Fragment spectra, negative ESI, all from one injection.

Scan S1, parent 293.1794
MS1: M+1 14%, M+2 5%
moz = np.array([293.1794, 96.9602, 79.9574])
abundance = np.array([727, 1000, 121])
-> C14H29O4S-; most likely C14H30O4S as [M-H]-. No structure assigned. Class: Organic sulfuric acids and derivatives. Retention time: 1.1 min. CE 57.
Chance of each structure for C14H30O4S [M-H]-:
  Myristyl sulfate, CCCCCCCCCCCCCCOS(=O)(=O)O, p=0.30
  sodium-tetradecyl-sulfate, CCCCC(CC)CCC(CC(C)C)OS(=O)(=O)O, p=0.14
  none of these, p=0.56

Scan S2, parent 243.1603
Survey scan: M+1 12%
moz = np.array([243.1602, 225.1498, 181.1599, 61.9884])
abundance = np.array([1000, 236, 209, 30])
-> Ion formula C13H23O4-; adduct and structure open. Retention time: 1.3 min. CE 57.

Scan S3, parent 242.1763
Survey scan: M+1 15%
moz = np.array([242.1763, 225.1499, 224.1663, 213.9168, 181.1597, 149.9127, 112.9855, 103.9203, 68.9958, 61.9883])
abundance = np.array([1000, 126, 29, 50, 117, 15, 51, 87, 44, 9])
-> C13H24NO3-; most likely C13H25NO3 as [M-H]-. No structure assigned. Retention time: 1.3 min. CE 57.
Chance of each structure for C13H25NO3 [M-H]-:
  13-amino-13-oxotridecanoic acid, NC(=O)CCCCCCCCCCCC(=O)O (in silico), p=0.19
  none of these, p=0.81

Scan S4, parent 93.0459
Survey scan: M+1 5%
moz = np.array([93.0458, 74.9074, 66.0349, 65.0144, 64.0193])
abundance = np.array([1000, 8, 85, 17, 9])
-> C5H5N2-; most likely C5H6N2 as [M-H]-. No structure assigned. Retention time: 1.8 min. CE 57.

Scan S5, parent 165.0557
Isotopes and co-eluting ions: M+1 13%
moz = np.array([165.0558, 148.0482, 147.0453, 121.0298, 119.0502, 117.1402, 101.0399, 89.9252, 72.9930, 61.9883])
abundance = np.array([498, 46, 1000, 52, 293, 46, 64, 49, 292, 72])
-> Ion formula C9H9O3-; adduct and structure open. Retention time: 2.0 min. CE 57.

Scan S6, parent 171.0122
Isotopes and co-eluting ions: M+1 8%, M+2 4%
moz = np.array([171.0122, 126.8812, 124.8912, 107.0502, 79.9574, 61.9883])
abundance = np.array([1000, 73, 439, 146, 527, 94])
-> Ion formula C7H7O3S-; adduct and structure open. Class: Benzene and substituted derivatives. Retention time: 2.2 min. CE 57.

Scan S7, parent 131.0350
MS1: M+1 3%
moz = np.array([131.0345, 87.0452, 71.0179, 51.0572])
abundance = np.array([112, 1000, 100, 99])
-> Ion formula C5H7O4-; adduct and structure open. Retention time: 2.6 min. CE 57.

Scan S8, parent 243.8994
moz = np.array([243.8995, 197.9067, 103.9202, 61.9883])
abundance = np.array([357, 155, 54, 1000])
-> Unassigned. Retention time: 4.3 min. CE 57.

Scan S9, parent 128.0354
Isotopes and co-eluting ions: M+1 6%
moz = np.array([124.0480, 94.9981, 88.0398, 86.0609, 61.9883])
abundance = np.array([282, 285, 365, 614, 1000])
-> Ion formula C5H6NO3-; adduct and structure open. Retention time: 5.4 min. CE 57.

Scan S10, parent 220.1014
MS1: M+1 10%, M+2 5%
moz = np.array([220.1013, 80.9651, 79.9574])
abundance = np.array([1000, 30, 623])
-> C9H18NO3S-; most likely C9H19NO3S as [M-H]-. No structure assigned. Retention time: 5.7 min. CE 57.
Chance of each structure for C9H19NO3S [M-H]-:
  CAPS, O=S(=O)(O)CCCNC1CCCCC1, p=0.46
  C[N+]1(CCCS(=O)(=O)[O-])CCCCC1, p=0.07
  none of these, p=0.47

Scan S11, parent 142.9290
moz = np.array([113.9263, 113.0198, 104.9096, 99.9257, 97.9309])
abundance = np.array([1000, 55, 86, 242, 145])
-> Unknown. Retention time: 7.2 min. CE 57.

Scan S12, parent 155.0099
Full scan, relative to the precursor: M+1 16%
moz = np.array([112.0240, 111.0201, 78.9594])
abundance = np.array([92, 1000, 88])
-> C5H3N2O4-; most likely C5H4N2O4 as [M-H]-. No structure assigned. Retention time: 7.3 min. CE 57.
Chance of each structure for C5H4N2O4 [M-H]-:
  Orotic acid, O=C(O)c1cc(O)nc(O)n1, p=0.36
  1H-pyrazole-3,5-dicarboxylic acid, O=C(O)c1cc(C(=O)O)[nH]n1, p=0.04
  2,4-dihydroxypyrimidine-5-carboxylic acid, O=C(O)c1c[nH]c(=O)[nH]c1=O, p=0.03
  none of these, p=0.57

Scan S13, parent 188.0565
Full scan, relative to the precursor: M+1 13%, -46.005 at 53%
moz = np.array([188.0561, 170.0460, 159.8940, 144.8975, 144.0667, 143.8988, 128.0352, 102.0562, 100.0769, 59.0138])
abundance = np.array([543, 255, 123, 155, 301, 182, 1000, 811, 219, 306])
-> [M-H]- of N-acetyl-dl-glutamic acid (C7H11NO5); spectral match. CC(=O)NC(CCC(=O)O)C(=O)O. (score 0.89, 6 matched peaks). Retention time: 7.7 min. CE 57.

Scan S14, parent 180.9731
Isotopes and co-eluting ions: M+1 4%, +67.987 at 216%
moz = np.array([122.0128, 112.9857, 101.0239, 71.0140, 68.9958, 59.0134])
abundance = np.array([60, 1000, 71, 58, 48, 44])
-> C3HF3NaO4-; most likely C2HF3O2 as [M-H+HCOONa]-. No structure assigned. Class: Carboxylic acids and derivatives. Another ion of the same compound would help confirm this. Retention time: 7.7 min. CE 57.

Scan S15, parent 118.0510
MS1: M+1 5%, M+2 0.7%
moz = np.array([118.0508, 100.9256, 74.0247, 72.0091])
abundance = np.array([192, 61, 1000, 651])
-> Ion formula C4H8NO3-; adduct and structure open. Retention time: 8.2 min. CE 57.

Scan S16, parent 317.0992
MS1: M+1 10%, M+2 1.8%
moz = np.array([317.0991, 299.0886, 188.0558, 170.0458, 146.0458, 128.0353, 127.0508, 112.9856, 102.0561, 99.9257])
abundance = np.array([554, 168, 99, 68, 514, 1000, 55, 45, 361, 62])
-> C12H17N2O8-; most likely C12H18N2O8 as [M-H]-. No structure assigned. Class: Carboxylic acids and derivatives. Retention time: 8.4 min. CE 57.
Chance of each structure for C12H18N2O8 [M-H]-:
  CC(=O)NC(CCC(=O)NC(CCC(=O)O)C(=O)O)C(=O)O (in silico), p=0.14
  CC(=O)NC(CCC(=O)O)C(=O)NC(CCC(=O)O)C(=O)O, p=0.09
  none of these, p=0.77

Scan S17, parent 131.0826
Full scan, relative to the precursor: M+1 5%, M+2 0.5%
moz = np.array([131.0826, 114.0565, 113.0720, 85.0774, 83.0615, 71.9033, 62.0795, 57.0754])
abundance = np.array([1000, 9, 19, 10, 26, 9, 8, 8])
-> Ion formula C5H11N2O2-; adduct and structure open. May be an in-source fragment. Retention time: 8.7 min. CE 57.

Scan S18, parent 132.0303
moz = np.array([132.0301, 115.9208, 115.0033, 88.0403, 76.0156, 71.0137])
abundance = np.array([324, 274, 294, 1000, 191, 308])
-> Best structure, with high confidence: Aspartic acid, NC(CC(=O)O)C(=O)O (C4H7NO4, [M-H]-). Retention time: 9.1 min. CE 57.
Chance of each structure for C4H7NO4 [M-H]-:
  Aspartic acid, NC(CC(=O)O)C(=O)O, p=0.94
  none of these, p=0.06

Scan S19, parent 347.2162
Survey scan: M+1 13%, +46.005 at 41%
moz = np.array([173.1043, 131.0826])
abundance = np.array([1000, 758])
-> Ion formula C12H27N8O4-; adduct and structure open. Class: Carboxylic acids and derivatives. Retention time: 9.4 min. CE 57.

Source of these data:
Study organism: Eggerthella lenta
Instrument: Thermo Q Exactive HF hybrid Orbitrap
Sample: chromatography: HILIC; ACQUITY UPLC BEH Amide (150 x 2.1mm,1.7um); strain: 2243; time point: TP3; material: Bacterial culture supernatant; time: 44
Dataset: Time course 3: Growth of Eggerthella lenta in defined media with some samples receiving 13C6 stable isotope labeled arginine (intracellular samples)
